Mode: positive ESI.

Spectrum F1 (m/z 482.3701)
70.0655 8 C4H8N+
72.0811 63 C4H10N+
80.9850 6
115.0867 57 C5H11N2O+
117.1022 34 C5H13N2O+
170.1906 100 C11H24N+
172.1080 23 C7H14N3O2+
195.1740 7 C13H23O+
266.2483 19 C17H32NO+
269.2596 17 C16H33N2O+
295.9681 5
311.2693 65 C18H35N2O2+
368.2902 19 C20H38N3O3+
383.3000 7
445.3771 6
482.3707 51 precursor
Call: C25H48N5O4+; most likely C25H47N5O4 as [M+H]+. No structure assigned. Class: Carboxylic acids and derivatives. Confidence 0.95. Retention 483 s.
Chance of each structure for C25H47N5O4 [M+H]+: Rhodopeptin C1, CCC(C)CCCCCCC1CC(=O)NCC(=O)NC(CCCN)C(=O)NC(C(C)C)C(=O)N1 11%; other 89%

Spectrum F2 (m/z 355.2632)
81.0701 7 C6H9+
95.0856 8 C7H11+
105.0700 9 C8H9+
107.0857 10 C8H11+
119.0856 8 C9H11+
133.1014 9 C10H13+
145.1013 11 C11H13+
147.1169 10 C11H15+
159.1169 11 C12H15+
161.1326 7 C12H17+
185.1326 7 C14H17+
199.1483 8 C15H19+
213.1640 15 C16H21+
227.1436 6 C16H19O+
227.1789 7 C17H23+
245.1539 7 C16H21O2+
337.2520 6 C24H33O+
355.2635 100 precursor
Call: The ion is C24H35O2+. Class: Steroids and steroid derivatives. Confidence 1.00. Retention 561 s.

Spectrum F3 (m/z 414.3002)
76.0397 44 C2H6NO2+
95.0859 20 C7H11+
107.0858 19 C8H11+
109.1014 14 C8H13+
133.1015 15 C10H13+
135.1167 19 C10H15+
147.1168 20 C11H15+
149.1327 16 C11H17+
158.0820 20 C7H12NO3+
161.1326 16 C12H17+
201.1644 16 C15H21+
211.1485 17 C16H19+
215.1799 31 C16H23+
225.1638 14 C17H21+
229.1592 24 C16H21O+
321.2591 32
339.2682 47 C24H35O+
414.3008 100 precursor
Call: The ion is C26H40NO3+. Possibly formed in the source. Confidence 1.00. Retention 585 s.

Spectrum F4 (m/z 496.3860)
69.0703 9 C5H9+
70.0654 14 C4H8N+
86.0966 100 C5H12N+
115.0867 75 C5H11N2O+
127.0868 7 C6H11N2O+
131.1182 25 C6H15N2O+
143.1182 4
170.1905 87 C11H24N+
172.1081 24 C7H14N3O2+
195.1742 7 C13H23O+
214.1188 7 C9H16N3O3+
280.2639 11 C18H34NO+
283.2737 15
325.2849 38 C19H37N2O2+
382.3059 10 C21H40N3O3+
383.3015 10 C20H39N4O3+
479.3617 6
496.3852 40 precursor
Call: C26H50N5O4+; most likely C26H49N5O4 as [M+H]+. No structure assigned. Confidence 0.94. Retention 502 s.
Chance of each structure for C26H49N5O4 [M+H]+: Rhodopeptin C2, CCC(C)CCCCCCC1CC(=O)NCC(=O)NC(CCCN)C(=O)NC(C(C)CC)C(=O)N1 48%; CCCCCCCCCCC1CC(=O)NCC(=O)NC(CCCN)C(=O)NC(C(C)CC)C(=O)N1 (in silico) 5%; other 47%

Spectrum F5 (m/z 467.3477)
69.9751 5
75.0056 5
76.0397 17 C2H6NO2+
105.0693 6 C8H9+
107.0853 8 C8H11+
133.1021 7 C10H13+
135.1173 8 C10H15+
147.1166 10 C11H15+
158.0809 9 C7H12NO3+
165.9559 5
211.1497 6
215.1797 6 C16H23+
321.2580 10 C24H33+
339.2695 30 C24H35O+
414.3006 100 C26H40NO3+
432.3130 10
450.3197 7
Call: [M+NH4]+ of C26H43NO5: Glycoursodeoxycholic acid, CC(CCC(=O)NCC(=O)O)C1CCC2C3C(O)CC4CC(O)CCC4(C)C3CCC12C, or an isomer much like it. Confidence 0.90. Retention 587 s.
Chance of each structure for C26H43NO5 [M+NH4]+: Glycohyodeoxycholic acid, CC(CCC(=O)NCC(=O)O)C1CCC2C3CC(O)C4CC(O)CCC4(C)C3CCC12C 10%; Glycoursodeoxycholic acid, CC(CCC(=O)NCC(=O)O)C1CCC2C3C(O)CC4CC(O)CCC4(C)C3CCC12C 9%; glycodeoxycholic acid, CC(CCC(=O)NCC(=O)O)C1CCC2C3CCC4CC(O)CCC4(C)C3CC(O)C12C 7%; other 74%

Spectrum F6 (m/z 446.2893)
76.0396 12 C2H6NO2+
183.1167 9 C14H15+
199.1487 11 C15H19+
209.1328 26 C16H17+
227.1441 27 C16H19O+
234.0020 6
235.1478 26 C18H19+
241.1615 7
253.1595 16 C18H21O+
298.0035 6
317.2275 31 C24H29+
329.2949 6
335.2372 100 C24H31O+
353.2485 19 C24H33O2+
399.0466 7
410.2698 22 C26H36NO3+
428.2803 25 C26H38NO4+
446.2880 27 precursor
Call: The ion is C26H40NO5+. Confidence 0.99. Retention 469 s.

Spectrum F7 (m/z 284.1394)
130.0653 100 C9H8N+ indolylmethyl (quinolinium)
132.0809 6 C9H10N+ from *Cc1c[nH]c2ccccc12
170.0603 10 C11H8NO+
284.1400 22 precursor
Call: [M+H]+, C16H17N3O2, O=C1NC(Cc2c[nH]c3ccccc23)C(=O)N2CCCC12, cyclo(L-Trp-L-Pro) [level 2]. Retention 325 s.

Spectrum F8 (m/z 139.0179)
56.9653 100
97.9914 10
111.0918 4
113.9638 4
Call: Not annotated. Retention 374 s.

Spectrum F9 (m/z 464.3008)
76.0397 23 C2H6NO2+
157.1012 11 C12H13+
158.0814 6 C7H12NO3+
199.1483 13 C15H19+
209.1324 17 C16H17+
223.1487 8 C17H19+
225.1646 8 C17H21+
227.1434 25 C16H19O+
235.1480 28 C18H19+
253.1591 17 C18H21O+
261.1638 6
317.2266 43 C24H29+
328.1912 6
335.2372 100 C24H31O+
353.2474 21 C24H33O2+
410.2689 19 C26H36NO3+
428.2788 23 C26H38NO4+
446.2907 13 C26H40NO5+
Call: The ion is C26H42NO6+. Confidence 1.00. Retention 467 s.

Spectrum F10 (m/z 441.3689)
55.0548 12 C4H7+
62.9443 3
83.0858 40 C6H11+
86.0965 100 C5H12N+
90.9767 6
100.1121 41 C6H14N+
118.1227 16 C6H16NO+
152.9098 4
171.1377 10 C10H19O2+
185.1543 9 C11H21O2+
188.1646 64 C10H22NO2+
202.1808 43 C11H24NO2+
226.2167 8 C14H28NO+
254.2115 5 C15H28NO2+
353.3213 6
Call: Best ion formula, uncertain: C25H49N2O4+. Confidence 0.56. Retention 692 s.
Chance of each structure for C25H48N2O4 [M+H]+: CCCCCCCCCCCCCCC(=O)NC(CC(C)C)C(=O)NC1CCOC1O 11%; other 89%

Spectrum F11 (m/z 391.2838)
81.0701 6 C6H9+
95.0857 8 C7H11+
105.0698 5 C8H9+
107.0856 6 C8H11+
119.0856 8 C9H11+
133.1012 6 C10H13+
145.1012 9 C11H13+
147.1170 7 C11H15+
149.0236 16 C8H5O3+
159.1168 8 C12H15+
199.1481 6 C15H19+
207.1387 6
213.1638 20 C16H21+
241.1954 6 C18H25+
319.2433 6 C24H31+
337.2519 10 C24H33O+
355.2635 100 C24H35O2+
373.2739 7 C24H37O3+
Call: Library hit: cholic acid; C24H40O5; [M+H-H2O]+; OC(=O)CCC(C)C1CCC2C3C(O)CC4CC(O)CCC4(C)C3CC(O)C12C. Retention 561 s.

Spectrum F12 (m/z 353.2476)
83.0857 12 C6H11+
95.0856 13 C7H11+
143.0857 18 C11H11+
145.1012 13 C11H13+
157.1017 11 C12H13+
183.1165 10 C14H15+
209.1323 14 C16H17+
225.1647 14 C17H21+
235.1485 50 C18H19+
245.1538 28 C16H21O2+
249.1653 13
253.1586 47 C18H21O+
271.1696 65 C18H23O2+
285.1860 13 C19H25O2+
297.1841 25
317.2262 35 C24H29+
335.2370 51 C24H31O+
353.2483 100 precursor
Call: The ion is C24H33O2+. Confidence 0.99. Retention 519 s.

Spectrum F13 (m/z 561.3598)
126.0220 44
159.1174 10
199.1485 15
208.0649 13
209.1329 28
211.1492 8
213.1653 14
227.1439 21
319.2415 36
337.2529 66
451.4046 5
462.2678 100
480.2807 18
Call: Not annotated. Retention 565 s.

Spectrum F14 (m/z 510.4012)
53.9814 5
84.0809 47 C5H10N+
86.0966 80 C5H12N+
129.1024 100 C6H13N2O+
131.1179 33 C6H15N2O+
167.8370 5
170.1905 68 C11H24N+
186.1247 17 C8H16N3O2+
228.1343 6 C10H18N3O3+
241.0605 6
280.2651 12
283.2755 17 C17H35N2O+
325.2846 37 C19H37N2O2+
382.3048 8
397.3219 13 C26H41N2O+
490.6737 7
510.4015 26 precursor
Call: C27H52N5O4+; most likely C27H51N5O4 as [M+H]+. No structure assigned. Confidence 0.97. Retention 506 s.

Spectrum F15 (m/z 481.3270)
76.0396 9 C2H6NO2+
95.0853 7 C7H11+
109.1009 8 C8H13+
173.8558 6
199.1494 8
209.1328 16 C16H17+
227.1431 19 C16H19O+
235.1493 13 C18H19+
253.1594 17 C18H21O+
317.2277 32 C24H29+
335.2368 100 C24H31O+
353.2494 14
401.3267 7
410.2699 34 C26H36NO3+
411.2209 7
428.2799 38 C26H38NO4+
446.2902 65 C26H40NO5+
464.3006 21 C26H42NO6+
Call: C26H45N2O6+; most likely C26H41NO6 as [M+NH4]+. No structure assigned. Class: Steroids and steroid derivatives. Confidence 0.98. Retention 468 s.
Chance of each structure for C26H41NO6 [M+NH4]+: 7-oxo-glycodeoxycholate, CC(CCC(=O)NCC(=O)O)C1CCC2C3C(=O)CC4CC(O)CCC4(C)C3CC(O)C12C 54%; other 46%

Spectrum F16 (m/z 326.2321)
57.0705 4
95.0855 12 C7H11+
107.0856 10 C8H11+
122.0965 41 C8H12N+
123.0807 9 C8H11O+
124.1124 4 C8H14N+
136.0759 26 C8H10NO+
141.0912 25 C8H13O2+
150.0915 20 C9H12NO+
151.0755 3
154.0864 12 C8H12NO2+
168.1020 48 C9H14NO2+
178.0865 10 C10H12NO2+
186.1131 12 C9H16NO3+
196.0969 100 C10H14NO3+
214.1076 52 C10H16NO4+
252.1608 4
Call: C18H32NO4+; most likely C18H31NO4 as [M+H]+. No structure assigned. Confidence 0.97. Retention 673 s.

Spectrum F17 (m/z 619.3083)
86.0602 26 C4H8NO+
86.0966 29 C5H12N+
120.0809 14 C8H10N+
132.0656 19 C5H10NO3+
143.0816 23 C6H11N2O2+
171.0765 100 C7H11N2O3+
177.1023 14 C10H13N2O+
188.1031 21 C7H14N3O3+
245.1493 4
256.1656 11 C12H22N3O3+
284.1607 38 C13H22N3O4+
341.1816 3
415.2189 14 C18H31N4O7+
460.2550 6
488.2510 5 C24H34N5O6+
Call: C29H43N6O9+; most likely C29H42N6O9 as [M+H]+. No structure assigned. Confidence 1.00. Retention 291 s.
Chance of each structure for C29H42N6O9 [M+H]+: CC(C)CC(NC(=O)CNC(=O)C1CC(O)CN1C(=O)C(Cc1ccccc1)NC(=O)CN)C(=O)N1CC(O)CC1C(=O)O (in silico) 12%; CCC(C)C(NC(=O)CNC(=O)C1CC(O)CN1C(=O)C(Cc1ccccc1)NC(=O)CN)C(=O)N1CC(O)CC1C(=O)O (in silico) 3%; other 85%

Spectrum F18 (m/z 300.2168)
57.0704 3
71.0857 3
100.0761 9 C5H10NO+
128.0707 100 C6H10NO2+
142.0864 29 C7H12NO2+
188.0919 44 C8H14NO4+
254.2108 10 C15H28NO2+
300.2170 53 precursor
Call: C16H30NO4+; most likely C16H29NO4 as [M+H]+. No structure assigned. Confidence 0.99. Retention 455 s.
Chance of each structure for C16H29NO4 [M+H]+: 4-(2-ethylhexoxy)-4-oxo-2-pyrrolidin-1-ylbutanoic acid, CCCCC(CC)COC(=O)CC(C(=O)O)N1CCCC1 22%; CCCCC(CC)COC(=O)CCN1CCCC1C(=O)O (in silico) 8%; other 70%

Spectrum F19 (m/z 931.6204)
76.0396 23 C2H6NO2+
157.1019 4 C12H13+
158.0815 15 C7H12NO3+
159.1171 6 C12H15+
199.1484 8 C15H19+
209.1326 23 C16H17+
211.1490 5 C16H19+
213.1642 12 C16H21+
225.1643 5 C17H21+
227.1435 17 C16H19O+
227.1786 8
241.1960 4 C18H25+
319.2424 28 C24H31+
337.2532 57 C24H33O+
412.2852 100 C26H38NO3+
430.2953 49 C26H40NO4+
448.3071 13 C26H42NO5+
466.3171 10 C26H44NO6+
Call: The ion is C52H87N2O12+. Class: Steroids and steroid derivatives. Confidence 1.00. Retention 510 s.
Chance of each structure for C26H43NO6 [2M+H]+: glycocholic acid, CC(CCC(=O)NCC(=O)O)C1CCC2C3C(O)CC4CC(O)CCC4(C)C3CC(O)C12C 30%; CC(CCC(=O)NCC(=O)O)C1CCC2C3(O)CCC4CC(O)CCC4(C)C3CC(O)C12C 8%; glycohyocholic acid, CC(CCC(=O)NCC(=O)O)C1CCC2C3C(O)C(O)C4CC(O)CCC4(C)C3CCC12C 5%; other 57%

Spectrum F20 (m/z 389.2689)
95.0856 13 C7H11+
105.0704 9 C8H9+
157.1018 10 C12H13+
159.1171 10 C12H15+
193.1227 10 C12H17O2+
195.1370 9
209.1326 9 C16H17+
225.1647 10 C17H21+
227.1440 11 C16H19O+
235.1487 17
245.1536 19 C16H21O2+
253.1594 19
271.1707 26
317.2271 25 C24H29+
335.2370 75 C24H31O+
353.2477 100 C24H33O2+
371.2578 40 C24H35O3+
389.2686 10 precursor
Call: The ion is C24H37O4+. Confidence 1.00. Retention 519 s.

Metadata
Organism or sample type: Paenibacillus peoriae
MS platform: Q Exactive
Run details: treatment: inoculated with Paenibacillus; extract: methanol-water 4:1; material: spent coffee grounds; time: 8 days; method: C18 positive mode Q Exactive
Data set: Paenibacillus in spent coffee grounds
